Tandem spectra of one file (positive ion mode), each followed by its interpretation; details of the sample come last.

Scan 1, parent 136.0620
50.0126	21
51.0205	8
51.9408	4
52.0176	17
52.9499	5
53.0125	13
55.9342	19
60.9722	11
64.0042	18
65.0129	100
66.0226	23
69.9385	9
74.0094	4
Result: Composition C5H6N5+; not identified further. RT = 0.5 min.
Annotated peaks: 52.0176 C3H2N+; 53.0125 C2HN2+; 65.0129 C3HN2+

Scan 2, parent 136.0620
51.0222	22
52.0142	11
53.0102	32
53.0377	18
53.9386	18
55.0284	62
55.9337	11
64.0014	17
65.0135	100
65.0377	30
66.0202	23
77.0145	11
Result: Composition C5H6N5+; not identified further. RT = 0.5 min.
Annotated peaks: 55.0284 C2H3N2+; 65.0135 C3HN2+; 77.0145 C4HN2+

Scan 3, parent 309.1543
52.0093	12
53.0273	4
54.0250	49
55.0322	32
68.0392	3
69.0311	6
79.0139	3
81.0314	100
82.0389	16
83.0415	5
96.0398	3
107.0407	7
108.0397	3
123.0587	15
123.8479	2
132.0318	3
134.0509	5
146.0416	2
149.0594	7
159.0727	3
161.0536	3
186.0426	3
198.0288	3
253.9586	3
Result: No confident match or formula. RT = 0.6 min

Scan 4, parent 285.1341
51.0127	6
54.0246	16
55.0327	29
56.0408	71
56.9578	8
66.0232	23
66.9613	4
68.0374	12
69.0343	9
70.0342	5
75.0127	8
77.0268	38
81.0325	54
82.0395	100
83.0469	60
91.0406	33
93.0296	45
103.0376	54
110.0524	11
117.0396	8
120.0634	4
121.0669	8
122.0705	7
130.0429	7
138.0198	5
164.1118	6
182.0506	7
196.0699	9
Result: Not annotated. RT = 0.6 min

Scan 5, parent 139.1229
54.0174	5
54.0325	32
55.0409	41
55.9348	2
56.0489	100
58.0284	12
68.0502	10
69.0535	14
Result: Ion C8H15N2+, likely [M+H]+ of C8H14N2; structure open. RT = 0.7 min.
Annotated peaks: 54.0325 C3H4N+; 56.0489 C3H6N+; 68.0502 C4H6N+

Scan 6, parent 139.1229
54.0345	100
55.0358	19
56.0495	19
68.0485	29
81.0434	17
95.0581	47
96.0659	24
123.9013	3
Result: Ion C8H15N2+, likely [M+H]+ of C8H14N2; structure open. RT = 0.7 min.
Ranked candidates: 0.11 C4mim, CCCCn1cc[n+](C)c1 as [M]+; 0.06 5-butyl-1-methylimidazole, CCCCc1cncn1C as [M+H]+; 0.03 2-butyl-5-methyl-1H-imidazole, CCCCc1ncc(C)[nH]1 as [M+H]+; 0.80 something else
Annotated peaks: 54.0345 C3H4N+; 56.0495 C3H6N+; 68.0485 C4H6N+; 81.0434 C4H5N2+

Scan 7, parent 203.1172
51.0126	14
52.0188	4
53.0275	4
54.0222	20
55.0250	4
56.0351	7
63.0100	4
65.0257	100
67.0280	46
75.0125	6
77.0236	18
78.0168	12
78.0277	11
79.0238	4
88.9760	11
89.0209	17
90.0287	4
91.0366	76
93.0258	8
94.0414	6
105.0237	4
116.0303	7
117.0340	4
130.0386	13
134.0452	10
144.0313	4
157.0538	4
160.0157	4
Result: Unknown. RT = 0.8 min

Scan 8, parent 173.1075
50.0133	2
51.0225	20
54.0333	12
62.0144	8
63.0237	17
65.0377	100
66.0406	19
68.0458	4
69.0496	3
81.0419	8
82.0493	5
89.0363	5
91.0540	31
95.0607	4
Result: Composition C11H13N2+; not identified further. RT = 0.9 min.
Annotated peaks: 51.0225 C4H3+; 54.0333 C3H4N+; 63.0237 C5H3+; 65.0377 C5H5+; 91.0540 C7H7+

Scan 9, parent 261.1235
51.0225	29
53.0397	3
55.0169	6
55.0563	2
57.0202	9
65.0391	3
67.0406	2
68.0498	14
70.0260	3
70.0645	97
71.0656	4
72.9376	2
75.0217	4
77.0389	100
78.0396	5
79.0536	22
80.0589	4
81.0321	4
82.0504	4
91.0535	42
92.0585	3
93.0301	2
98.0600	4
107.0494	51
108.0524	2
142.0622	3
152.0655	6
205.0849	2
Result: cyclo(tyrosyl-prolyl), O=C1NC(Cc2ccc(O)cc2)C(=O)N2CCCC12 or a close isomer (C14H16N2O3, [M+H]+). RT = 0.9 min.
Ranked candidates for C14H16N2O3 [M+H]+: 0.92 cyclo(tyrosyl-prolyl), O=C1NC(Cc2ccc(O)cc2)C(=O)N2CCCC12; 0.08 something else
Annotated peaks: 51.0225 C4H3+; 55.0169 C3H3O+; 68.0498 C4H6N+; 70.0645 C4H8N+; 77.0389 C6H5+; 79.0536 C6H7+; 81.0321 C5H5O+; 91.0535 C7H7+; 98.0600 C5H8NO+; 107.0494 C7H7O+

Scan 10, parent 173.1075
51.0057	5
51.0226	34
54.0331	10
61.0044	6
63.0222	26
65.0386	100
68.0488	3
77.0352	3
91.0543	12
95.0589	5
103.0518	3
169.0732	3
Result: Composition C11H13N2+; not identified further. RT = 1.0 min.
Annotated peaks: 51.0226 C4H3+; 54.0331 C3H4N+; 63.0222 C5H3+; 65.0386 C5H5+; 91.0543 C7H7+; 95.0589 C5H7N2+

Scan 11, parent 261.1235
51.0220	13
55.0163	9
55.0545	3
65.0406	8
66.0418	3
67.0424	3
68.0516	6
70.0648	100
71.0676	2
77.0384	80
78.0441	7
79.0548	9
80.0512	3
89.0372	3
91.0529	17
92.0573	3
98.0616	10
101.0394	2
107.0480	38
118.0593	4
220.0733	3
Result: cyclo(tyrosyl-prolyl), O=C1NC(Cc2ccc(O)cc2)C(=O)N2CCCC12 or a close isomer (C14H16N2O3, [M+H]+). RT = 1.0 min.
Ranked candidates for C14H16N2O3 [M+H]+: 0.92 cyclo(tyrosyl-prolyl), O=C1NC(Cc2ccc(O)cc2)C(=O)N2CCCC12; 0.08 something else
Annotated peaks: 51.0220 C4H3+; 55.0163 C3H3O+; 70.0648 C4H8N+; 77.0384 C6H5+; 79.0548 C6H7+; 91.0529 C7H7+; 107.0480 C7H7O+

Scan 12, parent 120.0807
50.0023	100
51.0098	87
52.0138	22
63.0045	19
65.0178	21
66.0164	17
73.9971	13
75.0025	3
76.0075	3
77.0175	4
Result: Composition C8H10N+; not identified further. RT = 1.3 min.
Annotated peaks: 50.0023 C3N+

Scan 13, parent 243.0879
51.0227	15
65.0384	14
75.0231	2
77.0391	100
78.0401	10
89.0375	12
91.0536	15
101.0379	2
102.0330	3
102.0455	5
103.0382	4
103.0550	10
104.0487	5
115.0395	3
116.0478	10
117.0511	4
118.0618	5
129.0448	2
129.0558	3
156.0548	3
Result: Neutral formula C12H10N4O2 ([M+H]+); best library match lumichrome, SMILES Cc1cc2nc3nc(O)nc(O)c3nc2cc1C. Regioisomers cannot be ruled out by MS2. RT = 1.3 min.
Annotated peaks: 51.0227 C4H3+; 65.0384 C5H5+; 77.0391 C6H5+ phenyl; 89.0375 C7H5+; 91.0536 C7H7+; 101.0379 C8H5+; 102.0330 C7H4N+; 103.0550 C8H7+; 104.0487 C7H6N+; 116.0478 C8H6N+; 129.0448 C8H5N2+; 156.0548 C9H6N3+

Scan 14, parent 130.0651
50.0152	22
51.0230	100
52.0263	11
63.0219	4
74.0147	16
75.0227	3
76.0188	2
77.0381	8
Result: C9H7N, seen as [M+H]+. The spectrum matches Quinoline, c1ccc2ncccc2c1 (MSI level 2). RT = 1.3 min.
Annotated peaks: 51.0230 C4H3+; 63.0219 C5H3+; 77.0381 C6H5+ phenyl

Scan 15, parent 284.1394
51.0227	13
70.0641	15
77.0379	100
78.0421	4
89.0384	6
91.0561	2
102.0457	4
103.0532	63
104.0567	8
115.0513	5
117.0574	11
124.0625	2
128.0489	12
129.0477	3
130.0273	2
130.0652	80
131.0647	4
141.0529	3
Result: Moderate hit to cyclo(L-Trp-L-Pro), O=C1NC(Cc2c[nH]c3ccccc23)C(=O)N2CCCC12; C16H17N3O2 as [M+H]+. The formula is firmer than the structure. RT = 1.3 min.
Annotated peaks: 51.0227 C4H3+; 70.0641 C4H8N+; 77.0379 C6H5+; 89.0384 C7H5+; 103.0532 C8H7+; 115.0513 C4H7N2O2+; 128.0489 C9H6N+; 130.0652 C9H8N+

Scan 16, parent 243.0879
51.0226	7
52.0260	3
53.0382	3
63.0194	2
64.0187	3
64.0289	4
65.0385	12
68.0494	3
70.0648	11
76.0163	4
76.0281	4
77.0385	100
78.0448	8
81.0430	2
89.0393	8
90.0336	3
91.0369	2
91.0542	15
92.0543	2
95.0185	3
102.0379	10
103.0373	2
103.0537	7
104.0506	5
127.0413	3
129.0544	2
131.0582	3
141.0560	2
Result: [M+H]+ of C12H10N4O2. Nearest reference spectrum lumichrome, Oc1nc(O)c2nc3cc(C)c(C)cc3nc2n1; the fit is partial, so an isomer is as likely. RT = 1.3 min.
Annotated peaks: 51.0226 C4H3+; 65.0385 C5H5+; 77.0385 C6H5+; 89.0393 C7H5+; 90.0336 C6H4N+; 91.0542 C7H7+; 103.0537 C8H7+; 104.0506 C7H6N+

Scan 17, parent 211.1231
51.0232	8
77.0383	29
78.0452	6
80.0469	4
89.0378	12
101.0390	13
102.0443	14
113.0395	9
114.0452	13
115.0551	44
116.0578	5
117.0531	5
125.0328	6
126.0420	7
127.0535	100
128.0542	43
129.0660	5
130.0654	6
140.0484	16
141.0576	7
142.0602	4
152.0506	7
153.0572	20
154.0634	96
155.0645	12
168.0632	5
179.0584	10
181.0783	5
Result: Ion C14H15N2+, likely [M+H]+ of C14H14N2; structure open. RT = 1.3 min.
Ranked candidates for C14H14N2 [M+H]+: 0.41 1-propyl-9H-pyrido[3,4-b]indole, CCCc1nccc2c1[nH]c1ccccc12; 0.59 something else
Annotated peaks: 51.0232 C4H3+; 77.0383 C6H5+; 89.0378 C7H5+; 101.0390 C8H5+; 113.0395 C9H5+; 115.0551 C9H7+; 127.0535 C10H7+; 130.0654 C9H8N+; 140.0484 C10H6N+; 152.0506 C11H6N+; 154.0634 C11H8N+

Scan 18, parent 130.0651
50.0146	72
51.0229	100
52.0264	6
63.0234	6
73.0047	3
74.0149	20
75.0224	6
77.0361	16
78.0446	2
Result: [M+H]+, C9H7N, c1ccnc2ccccc12, Quinoline [level 2] Possibly an in-source product of scan 15. RT = 1.3 min.
Annotated peaks: 51.0229 C4H3+; 63.0234 C5H3+

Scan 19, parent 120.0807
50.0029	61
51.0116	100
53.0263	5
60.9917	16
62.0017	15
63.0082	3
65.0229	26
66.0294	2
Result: Composition C8H10N+; not identified further. RT = 1.3 min.
Annotated peaks: 50.0029 C3N+; 62.0017 C4N+

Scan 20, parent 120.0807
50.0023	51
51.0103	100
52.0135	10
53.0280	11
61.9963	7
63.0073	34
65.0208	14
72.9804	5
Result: Composition C8H10N+; not identified further. RT = 1.5 min.
Annotated peaks: 50.0023 C3N+

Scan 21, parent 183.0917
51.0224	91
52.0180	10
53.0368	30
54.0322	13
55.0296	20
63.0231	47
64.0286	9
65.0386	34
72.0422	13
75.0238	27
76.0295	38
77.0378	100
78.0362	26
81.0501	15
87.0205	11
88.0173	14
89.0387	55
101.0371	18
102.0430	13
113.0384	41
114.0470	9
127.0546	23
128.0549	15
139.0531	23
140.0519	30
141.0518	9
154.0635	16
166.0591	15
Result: Ion C12H11N2+, likely [M+H]+ of C12H10N2; structure open. RT = 1.7 min.
Ranked candidates for C12H10N2 [M+H]+: 0.07 5,10-dihydrophenazine, c1ccc2c(c1)Nc1ccccc1N2; 0.05 9H-carbazol-3-amine, Nc1ccc2[nH]c3ccccc3c2c1; 0.88 something else
Annotated peaks: 51.0224 C4H3+; 52.0180 C3H2N+; 53.0368 C4H5+; 54.0322 C3H4N+; 55.0296 C2H3N2+; 63.0231 C5H3+; 65.0386 C5H5+; 77.0378 C6H5+; 89.0387 C7H5+; 101.0371 C8H5+; 113.0384 C9H5+; 127.0546 C10H7+; 139.0531 C11H7+; 154.0635 C11H8N+

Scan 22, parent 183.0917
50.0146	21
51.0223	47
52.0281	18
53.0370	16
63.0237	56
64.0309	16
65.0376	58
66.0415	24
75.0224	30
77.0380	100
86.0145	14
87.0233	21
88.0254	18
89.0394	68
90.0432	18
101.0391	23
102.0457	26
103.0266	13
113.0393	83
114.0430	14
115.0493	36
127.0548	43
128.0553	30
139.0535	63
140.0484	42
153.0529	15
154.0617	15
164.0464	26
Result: Ion C12H11N2+, likely [M+H]+ of C12H10N2; structure open. RT = 1.7 min.
Ranked candidates for C12H10N2 [M+H]+: 0.23 5,10-dihydrophenazine, c1ccc2c(c1)Nc1ccccc1N2; 0.77 something else
Annotated peaks: 51.0223 C4H3+; 53.0370 C4H5+; 63.0237 C5H3+; 65.0376 C5H5+; 77.0380 C6H5+; 89.0394 C7H5+; 101.0391 C8H5+; 113.0393 C9H5+; 127.0548 C10H7+; 139.0535 C11H7+; 140.0484 C10H6N+

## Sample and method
Source: Antarctic bacteria
Acquired on: Agilent QTOF
Medium: YES
Title: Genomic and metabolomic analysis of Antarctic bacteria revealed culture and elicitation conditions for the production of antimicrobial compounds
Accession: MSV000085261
